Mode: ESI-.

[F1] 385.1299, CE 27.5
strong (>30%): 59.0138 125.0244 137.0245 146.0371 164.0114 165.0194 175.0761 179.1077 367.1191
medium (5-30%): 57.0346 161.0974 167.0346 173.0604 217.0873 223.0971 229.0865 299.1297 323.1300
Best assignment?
Likely formula C21H22O7 ([M-H]-, ion C21H21O7-). Confidence 0.94.
Annotated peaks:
  367.1191: C21H19O6- loss of H2O
  323.1300: C20H19O4- loss of CH2O3
  299.1297: C18H19O4- loss of C3H2O3
  229.0865: C14H13O3-
  223.0971: C12H15O4-
  217.0873: C13H13O3-
  179.1077: C11H15O2-
  175.0761: C11H11O2-
  173.0604: C11H9O2-
  167.0346: C8H7O4-
  165.0194: C8H5O4-
  161.0974: C11H13O-
  146.0371: C9H6O2-•
  137.0245: C7H5O3-
  125.0244: C6H5O3-
  59.0138: C2H3O2-
  57.0346: C3H5O-

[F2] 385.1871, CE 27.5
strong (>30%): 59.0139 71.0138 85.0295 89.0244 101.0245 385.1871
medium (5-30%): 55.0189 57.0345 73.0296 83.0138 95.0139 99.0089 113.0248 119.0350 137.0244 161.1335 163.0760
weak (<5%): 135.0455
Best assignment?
Likely formula C19H30O8 ([M-H]-, ion C19H29O8-). Confidence 0.97.
Annotated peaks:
  385.1871: C19H29O8- precursor
  163.0760: C10H11O2-
  161.1335: C12H17-
  137.0244: C7H5O3-
  135.0455: C8H7O2-
  119.0350: C4H7O4-
  113.0248: C5H5O3-
  101.0245: C4H5O3-
  99.0089: C4H3O3-
  95.0139: C5H3O2-
  89.0244: C3H5O3-
  85.0295: C4H5O2-
  83.0138: C4H3O2-
  73.0296: C3H5O2-
  71.0138: C3H3O2-
  59.0139: C2H3O2-
  57.0345: C3H5O-
  55.0189: C3H3O-

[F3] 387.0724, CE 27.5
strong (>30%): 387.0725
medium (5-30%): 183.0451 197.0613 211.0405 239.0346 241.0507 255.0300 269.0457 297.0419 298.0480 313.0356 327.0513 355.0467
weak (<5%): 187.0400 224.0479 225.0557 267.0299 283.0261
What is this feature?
The ion is C19H15O9-. Confidence 0.99.
Annotated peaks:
  387.0725: C19H15O9- precursor
  355.0467: C18H11O8- loss of CH4O
  327.0513: C17H11O7- loss of C2H4O2
  313.0356: C16H9O7- loss of C3H6O2
  298.0480: C16H10O6-•
  269.0457: C15H9O5-
  241.0507: C14H9O4-
  225.0557: C14H9O3-
  224.0479: C14H8O3-•
  211.0405: C13H7O3-
  197.0613: C13H9O2-
  187.0400: C11H7O3-
  183.0451: C12H7O2-

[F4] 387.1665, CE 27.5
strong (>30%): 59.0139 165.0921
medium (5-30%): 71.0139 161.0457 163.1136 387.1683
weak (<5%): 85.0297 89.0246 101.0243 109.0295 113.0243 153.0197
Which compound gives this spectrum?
Likely formula C18H28O9 ([M-H]-, ion C18H27O9-). Confidence 0.80.
Annotated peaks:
  387.1683: C18H27O9- precursor
  165.0921: C10H13O2-
  163.1136: C11H15O-
  161.0457: C6H9O5-
  153.0197: C7H5O4-
  109.0295: C6H5O2-
  101.0243: C4H5O3-
  71.0139: C3H3O2-
  59.0139: C2H3O2-

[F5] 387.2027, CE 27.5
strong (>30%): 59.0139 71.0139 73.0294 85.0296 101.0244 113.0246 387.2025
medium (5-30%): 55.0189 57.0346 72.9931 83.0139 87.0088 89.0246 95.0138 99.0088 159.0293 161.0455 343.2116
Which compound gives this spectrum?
Likely formula C19H32O8 ([M-H]-, ion C19H31O8-). Confidence 0.97.
Annotated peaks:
  387.2025: C19H31O8- precursor
  161.0455: C6H9O5-
  159.0293: C6H7O5-
  113.0246: C5H5O3-
  101.0244: C4H5O3-
  99.0088: C4H3O3-
  95.0138: C5H3O2-
  89.0246: C3H5O3-
  87.0088: C3H3O3-
  85.0296: C4H5O2-
  83.0139: C4H3O2-
  73.0294: C3H5O2-
  72.9931: C2HO3-
  71.0139: C3H3O2-
  59.0139: C2H3O2-
  57.0346: C3H5O-
  55.0189: C3H3O-

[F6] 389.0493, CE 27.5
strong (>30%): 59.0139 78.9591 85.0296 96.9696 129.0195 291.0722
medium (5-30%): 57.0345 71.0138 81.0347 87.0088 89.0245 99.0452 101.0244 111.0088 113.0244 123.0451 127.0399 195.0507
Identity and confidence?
The ion is C11H18O13P-. Confidence 0.96.
Annotated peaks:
  291.0722: C11H15O9- loss of H3PO4
  195.0507: C6H11O7-
  129.0195: C5H5O4-
  127.0399: C6H7O3-
  123.0451: C7H7O2-
  113.0244: C5H5O3-
  111.0088: C5H3O3-
  101.0244: C4H5O3-
  99.0452: C5H7O2-
  96.9696: H2O4P-
  89.0245: C3H5O3-
  87.0088: C3H3O3-
  85.0296: C4H5O2-
  81.0347: C5H5O-
  78.9591: O3P-
  71.0138: C3H3O2-
  59.0139: C2H3O2-
  57.0345: C3H5O-

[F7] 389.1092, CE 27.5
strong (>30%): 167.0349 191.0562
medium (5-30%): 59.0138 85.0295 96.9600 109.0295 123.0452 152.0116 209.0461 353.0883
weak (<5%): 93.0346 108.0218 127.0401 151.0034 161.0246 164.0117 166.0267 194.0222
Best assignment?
Formula C16H22O11 ([M-H]-), rings plus double bonds: 6. No structure assigned.
Annotated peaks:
  353.0883: C16H17O9- loss of 2 H2O
  209.0461: C10H9O5-
  191.0562: C7H11O6-
  167.0349: C8H7O4-
  152.0116: C7H4O4-•
  123.0452: C7H7O2-
  109.0295: C6H5O2-
  85.0295: C4H5O2-
  59.0138: C2H3O2-

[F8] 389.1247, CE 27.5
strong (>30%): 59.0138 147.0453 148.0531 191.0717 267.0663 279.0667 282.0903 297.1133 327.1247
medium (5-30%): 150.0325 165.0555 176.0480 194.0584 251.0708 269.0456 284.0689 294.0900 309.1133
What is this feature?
Likely formula C20H22O8 ([M-H]-, ion C20H21O8-). Confidence 0.97.
Annotated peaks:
  327.1247: C19H19O5- loss of CH2O3
  309.1133: C19H17O4- loss of CH4O4
  297.1133: C18H17O4- loss of C2H4O4
  294.0900: C18H14O4-•
  284.0689: C16H12O5-•
  282.0903: C17H14O4-•
  279.0667: C17H11O4-
  269.0456: C15H9O5-
  267.0663: C16H11O4-
  251.0708: C16H11O3-
  194.0584: C10H10O4-•
  191.0717: C11H11O3-
  176.0480: C10H8O3-•
  165.0555: C9H9O3-
  150.0325: C8H6O3-•
  148.0531: C9H8O2-•
  147.0453: C9H7O2-
  59.0138: C2H3O2-

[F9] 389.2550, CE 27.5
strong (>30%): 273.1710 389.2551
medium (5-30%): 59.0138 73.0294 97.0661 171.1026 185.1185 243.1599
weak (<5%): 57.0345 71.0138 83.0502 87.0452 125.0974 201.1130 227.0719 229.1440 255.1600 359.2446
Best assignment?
Likely formula C20H38O7 ([M-H]-, ion C20H37O7-). Confidence 0.93.
Annotated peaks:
  389.2551: C20H37O7- precursor
  359.2446: C19H35O6- loss of CH2O
  273.1710: C14H25O5-
  255.1600: C14H23O4-
  243.1599: C13H23O4-
  229.1440: C12H21O4-
  201.1130: C10H17O4-
  185.1185: C10H17O3-
  171.1026: C9H15O3-
  125.0974: C8H13O-
  97.0661: C6H9O-
  87.0452: C4H7O2-
  83.0502: C5H7O-
  73.0294: C3H5O2-
  71.0138: C3H3O2-
  59.0138: C2H3O2-
  57.0345: C3H5O-

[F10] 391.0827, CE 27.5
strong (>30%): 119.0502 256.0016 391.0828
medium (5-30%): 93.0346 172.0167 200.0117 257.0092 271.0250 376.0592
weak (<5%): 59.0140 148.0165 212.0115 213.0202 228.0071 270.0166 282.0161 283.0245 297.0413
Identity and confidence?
Likely formula C22H16O7 ([M-H]-, ion C22H15O7-). Class: Flavonoids. Confidence 1.00.
Annotated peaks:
  391.0828: C22H15O7- precursor
  376.0592: C21H12O7-•
  297.0413: C16H9O6- loss of C6H6O
  119.0502: C8H7O-
  93.0346: C6H5O-
Chance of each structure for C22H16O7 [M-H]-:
  COc1cc2c(cc1O)oc1cc(O)c3c(c12)OC(c1ccc(O)cc1)CC3=O (in silico): 0.06
  COc1cc2oc3cc(O)c4c(c3c2cc1O)OC(c1ccc(O)cc1)CC4=O (in silico): 0.05
  COc1cc2c(cc1O)oc1c3c(c(O)cc12)C(=O)CC(c1ccc(O)cc1)O3 (in silico): 0.04
  COc1cc2oc3c4c(c(O)cc3c2cc1O)C(=O)CC(c1ccc(O)cc1)O4 (in silico): 0.04
  COc1cc2c(cc1O)oc1cc3c(c(O)c12)C(=O)CC(c1ccc(O)cc1)O3 (in silico): 0.03
  something else: 0.78

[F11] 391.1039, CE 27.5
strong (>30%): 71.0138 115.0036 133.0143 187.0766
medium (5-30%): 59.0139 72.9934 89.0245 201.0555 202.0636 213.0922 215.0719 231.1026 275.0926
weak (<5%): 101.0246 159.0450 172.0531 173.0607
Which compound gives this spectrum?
Likely formula C19H20O9 ([M-H]-, ion C19H19O9-). Confidence 0.80.
Annotated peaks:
  275.0926: C15H15O5-
  231.1026: C14H15O3-
  215.0719: C13H11O3-
  213.0922: C14H13O2-
  202.0636: C12H10O3-•
  201.0555: C12H9O3-
  187.0766: C12H11O2-
  133.0143: C4H5O5-
  115.0036: C4H3O4-
  89.0245: C3H5O3-
  72.9934: C2HO3-
  71.0138: C3H3O2-
  59.0139: C2H3O2-

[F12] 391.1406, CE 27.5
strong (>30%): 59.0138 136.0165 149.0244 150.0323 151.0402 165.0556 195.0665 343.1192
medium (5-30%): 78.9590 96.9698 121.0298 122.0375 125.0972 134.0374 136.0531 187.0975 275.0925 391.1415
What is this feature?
The ion is C20H23O8-. Confidence 0.94.
Annotated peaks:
  391.1415: C20H23O8- precursor
  343.1192: C19H19O6- loss of CH4O2
  275.0925: C15H15O5-
  195.0665: C10H11O4-
  187.0975: C9H15O4-
  165.0556: C9H9O3-
  151.0402: C8H7O3-
  150.0323: C8H6O3-•
  149.0244: C8H5O3-
  136.0531: C8H8O2-•
  136.0165: C7H4O3-•
  134.0374: C8H6O2-•
  125.0972: C8H13O-
  121.0298: C7H5O2-
  59.0138: C2H3O2-

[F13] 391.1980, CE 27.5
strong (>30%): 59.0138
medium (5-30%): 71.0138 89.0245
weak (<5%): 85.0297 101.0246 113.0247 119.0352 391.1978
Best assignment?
The ion is C18H31O9-. Class: Fatty Acyls. Confidence 1.00.
Annotated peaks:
  391.1978: C18H31O9- precursor
  89.0245: C3H5O3-
  71.0138: C3H3O2-
  59.0138: C2H3O2-

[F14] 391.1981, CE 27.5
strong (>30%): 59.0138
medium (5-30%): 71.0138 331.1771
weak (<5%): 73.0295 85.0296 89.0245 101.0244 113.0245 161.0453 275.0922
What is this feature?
The ion is C18H31O9-. Class: Fatty Acyls. Confidence 1.00.
Annotated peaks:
  331.1771: C16H27O7- loss of C2H4O2
  161.0453: C6H9O5-
  101.0244: C4H5O3-
  89.0245: C3H5O3-
  71.0138: C3H3O2-
  59.0138: C2H3O2-

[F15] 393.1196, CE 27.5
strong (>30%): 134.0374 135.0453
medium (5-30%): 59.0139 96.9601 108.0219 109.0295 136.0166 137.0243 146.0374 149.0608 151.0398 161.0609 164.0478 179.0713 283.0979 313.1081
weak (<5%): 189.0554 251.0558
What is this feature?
Likely formula C19H22O9 ([M-H]-, ion C19H21O9-). Confidence 0.85.
Annotated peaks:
  313.1081: C18H17O5- loss of CH4O4
  283.0979: C17H15O4-
  251.0558: C12H11O6-
  189.0554: C11H9O3-
  179.0713: C10H11O3-
  161.0609: C10H9O2-
  151.0398: C8H7O3-
  149.0608: C9H9O2-
  137.0243: C7H5O3-
  136.0166: C7H4O3-•
  135.0453: C8H7O2-
  134.0374: C8H6O2-•
  109.0295: C6H5O2-
  59.0139: C2H3O2-

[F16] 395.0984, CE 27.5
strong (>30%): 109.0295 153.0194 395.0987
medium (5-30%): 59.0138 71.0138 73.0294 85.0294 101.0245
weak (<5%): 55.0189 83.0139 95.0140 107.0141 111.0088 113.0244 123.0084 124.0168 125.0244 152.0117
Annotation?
Likely formula C18H20O10 ([M-H]-, ion C18H19O10-). Confidence 0.99.
Annotated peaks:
  395.0987: C18H19O10- precursor
  153.0194: C7H5O4-
  125.0244: C6H5O3-
  113.0244: C5H5O3-
  111.0088: C5H3O3-
  109.0295: C6H5O2-
  101.0245: C4H5O3-
  95.0140: C5H3O2-
  85.0294: C4H5O2-
  83.0139: C4H3O2-
  73.0294: C3H5O2-
  71.0138: C3H3O2-
  59.0138: C2H3O2-
  55.0189: C3H3O-
Chance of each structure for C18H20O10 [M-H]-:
  O=C(OCC1OC(OCc2ccco2)C(O)C(O)C1O)c1ccc(O)c(O)c1 (in silico): 0.20
  something else: 0.80

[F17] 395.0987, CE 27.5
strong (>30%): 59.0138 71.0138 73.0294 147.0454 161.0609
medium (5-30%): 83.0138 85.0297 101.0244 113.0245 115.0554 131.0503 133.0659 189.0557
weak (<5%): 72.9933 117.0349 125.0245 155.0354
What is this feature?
Likely formula C18H20O10 ([M-H]-, ion C18H19O10-). Confidence 0.99.
Annotated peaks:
  189.0557: C11H9O3-
  161.0609: C10H9O2-
  147.0454: C9H7O2-
  133.0659: C9H9O-
  131.0503: C9H7O-
  125.0245: C6H5O3-
  115.0554: C9H7-
  113.0245: C5H5O3-
  101.0244: C4H5O3-
  85.0297: C4H5O2-
  83.0138: C4H3O2-
  73.0294: C3H5O2-
  71.0138: C3H3O2-
  59.0138: C2H3O2-
Chance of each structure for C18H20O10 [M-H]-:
  O=C(O)CC(=O)OCC1OC(OC(=O)C=Cc2ccccc2)C(O)C(O)C1O (in silico): 0.21
  something else: 0.79

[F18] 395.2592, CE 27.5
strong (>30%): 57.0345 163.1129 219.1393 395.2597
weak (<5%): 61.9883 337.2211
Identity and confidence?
Likely formula C26H36O3 ([M-H]-, ion C26H35O3-). Class: Benzene and substituted derivatives. Confidence 1.00.
Annotated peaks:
  395.2597: C26H35O3- precursor
  219.1393: C14H19O2-
  163.1129: C11H15O-
  57.0345: C3H5O-

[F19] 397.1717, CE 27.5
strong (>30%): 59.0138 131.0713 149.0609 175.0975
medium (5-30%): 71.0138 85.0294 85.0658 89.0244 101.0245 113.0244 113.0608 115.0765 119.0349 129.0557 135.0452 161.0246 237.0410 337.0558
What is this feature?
Tentative composition C16H29O11-. Confidence 0.83.
Annotated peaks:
  175.0975: C8H15O4-
  161.0246: C9H5O3-
  149.0609: C9H9O2-
  135.0452: C8H7O2-
  131.0713: C6H11O3-
  129.0557: C6H9O3-
  119.0349: C4H7O4-
  115.0765: C6H11O2-
  113.0608: C6H9O2-
  113.0244: C5H5O3-
  101.0245: C4H5O3-
  89.0244: C3H5O3-
  85.0658: C5H9O-
  85.0294: C4H5O2-
  71.0138: C3H3O2-
  59.0138: C2H3O2-

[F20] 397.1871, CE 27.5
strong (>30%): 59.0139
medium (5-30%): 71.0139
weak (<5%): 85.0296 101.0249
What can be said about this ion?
The ion is C20H29O8-. Confidence 1.00.
Annotated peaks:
  71.0139: C3H3O2-
  59.0139: C2H3O2-

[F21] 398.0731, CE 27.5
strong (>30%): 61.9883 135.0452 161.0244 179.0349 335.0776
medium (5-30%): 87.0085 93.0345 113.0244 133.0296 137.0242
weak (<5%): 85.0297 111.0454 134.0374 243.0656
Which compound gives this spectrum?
The ion is C16H16NO11-. Class: Organooxygen compounds. Confidence 0.96.
Annotated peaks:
  179.0349: C9H7O4-
  161.0244: C9H5O3-
  137.0242: C7H5O3-
  135.0452: C8H7O2-
  133.0296: C8H5O2-
  113.0244: C5H5O3-
  93.0345: C6H5O-
  87.0085: C3H3O3-
  85.0297: C4H5O2-

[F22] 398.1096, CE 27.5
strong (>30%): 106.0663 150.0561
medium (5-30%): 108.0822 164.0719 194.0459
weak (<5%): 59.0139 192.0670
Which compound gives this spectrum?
Ion C17H20NO10-; neutral C17H21NO10, RDBE 8; structure open.
Annotated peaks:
  194.0459: C9H8NO4-
  192.0670: C10H10NO3-
  164.0719: C9H10NO2-
  150.0561: C8H8NO2-
  108.0822: C7H10N-
  106.0663: C7H8N-
  59.0139: C2H3O2-

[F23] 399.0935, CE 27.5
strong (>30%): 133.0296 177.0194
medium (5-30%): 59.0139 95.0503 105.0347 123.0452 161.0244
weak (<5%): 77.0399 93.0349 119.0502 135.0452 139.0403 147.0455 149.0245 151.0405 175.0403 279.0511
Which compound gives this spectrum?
The ion is C17H19O11-. Confidence 1.00.
Annotated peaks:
  177.0194: C9H5O4-
  161.0244: C9H5O3-
  149.0245: C8H5O3-
  133.0296: C8H5O2-
  123.0452: C7H7O2-
  105.0347: C7H5O-
  95.0503: C6H7O-
  59.0139: C2H3O2-

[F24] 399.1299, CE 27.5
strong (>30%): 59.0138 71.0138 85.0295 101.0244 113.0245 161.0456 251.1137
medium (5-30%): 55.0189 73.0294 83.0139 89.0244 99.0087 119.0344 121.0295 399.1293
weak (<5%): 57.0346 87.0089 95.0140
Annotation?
Likely formula C18H24O10 ([M-H]-, ion C18H23O10-). Confidence 0.91.
Annotated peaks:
  399.1293: C18H23O10- precursor
  251.1137: C10H19O7-
  161.0456: C6H9O5-
  121.0295: C7H5O2-
  119.0344: C4H7O4-
  113.0245: C5H5O3-
  101.0244: C4H5O3-
  99.0087: C4H3O3-
  95.0140: C5H3O2-
  89.0244: C3H5O3-
  87.0089: C3H3O3-
  85.0295: C4H5O2-
  83.0139: C4H3O2-
  73.0294: C3H5O2-
  71.0138: C3H3O2-
  59.0138: C2H3O2-
  57.0346: C3H5O-
  55.0189: C3H3O-

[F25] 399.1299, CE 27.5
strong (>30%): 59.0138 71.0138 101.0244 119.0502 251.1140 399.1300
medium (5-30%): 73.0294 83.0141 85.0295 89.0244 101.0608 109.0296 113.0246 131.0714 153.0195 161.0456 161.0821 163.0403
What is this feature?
Likely formula C18H24O10 ([M-H]-, ion C18H23O10-). Confidence 0.84.
Annotated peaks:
  399.1300: C18H23O10- precursor
  251.1140: C10H19O7-
  163.0403: C9H7O3-
  161.0821: C7H13O4-
  161.0456: C6H9O5-
  153.0195: C7H5O4-
  131.0714: C6H11O3-
  119.0502: C8H7O-
  113.0246: C5H5O3-
  109.0296: C6H5O2-
  101.0608: C5H9O2-
  101.0244: C4H5O3-
  89.0244: C3H5O3-
  85.0295: C4H5O2-
  83.0141: C4H3O2-
  73.0294: C3H5O2-
  71.0138: C3H3O2-
  59.0138: C2H3O2-

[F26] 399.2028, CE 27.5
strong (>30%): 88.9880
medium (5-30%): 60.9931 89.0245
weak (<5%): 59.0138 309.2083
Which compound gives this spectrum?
Tentative composition C20H31O8-. Confidence 0.68.
Annotated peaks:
  89.0245: C3H5O3-
  88.9880: C2HO4-
  60.9931: CHO3-

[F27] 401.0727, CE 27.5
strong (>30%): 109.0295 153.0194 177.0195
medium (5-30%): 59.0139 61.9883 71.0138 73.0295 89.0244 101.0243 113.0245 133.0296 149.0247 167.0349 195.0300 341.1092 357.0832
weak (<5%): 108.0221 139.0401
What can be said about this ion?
Likely formula C16H18O12 ([M-H]-, ion C16H17O12-). Confidence 0.84.
Annotated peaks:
  357.0832: C15H17O10- loss of CO2
  195.0300: C9H7O5-
  177.0195: C9H5O4-
  167.0349: C8H7O4-
  153.0194: C7H5O4-
  149.0247: C8H5O3-
  139.0401: C7H7O3-
  133.0296: C8H5O2-
  113.0245: C5H5O3-
  109.0295: C6H5O2-
  101.0243: C4H5O3-
  89.0244: C3H5O3-
  73.0295: C3H5O2-
  71.0138: C3H3O2-
  59.0139: C2H3O2-

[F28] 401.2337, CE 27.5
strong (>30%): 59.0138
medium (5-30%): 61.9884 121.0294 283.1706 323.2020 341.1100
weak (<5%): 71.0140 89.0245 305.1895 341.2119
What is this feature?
Tentative composition C24H33O5-. Confidence 0.53.
Annotated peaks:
  323.2020: C22H27O2- loss of C2H6O3
  283.1706: C19H23O2-
  121.0294: C7H5O2-
  59.0138: C2H3O2-

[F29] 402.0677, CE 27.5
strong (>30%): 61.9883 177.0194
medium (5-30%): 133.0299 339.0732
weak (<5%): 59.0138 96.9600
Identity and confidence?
Tentative composition C15H16NO12-. Confidence 0.57.
Annotated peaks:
  177.0194: C9H5O4-
  133.0299: C8H5O2-

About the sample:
Species named by the depositors: Alsophila spinulosa
MS platform: Q Exactive
Title: Reference metabolome of Alsophila spinulosa, several tissues, redundant spectra removed
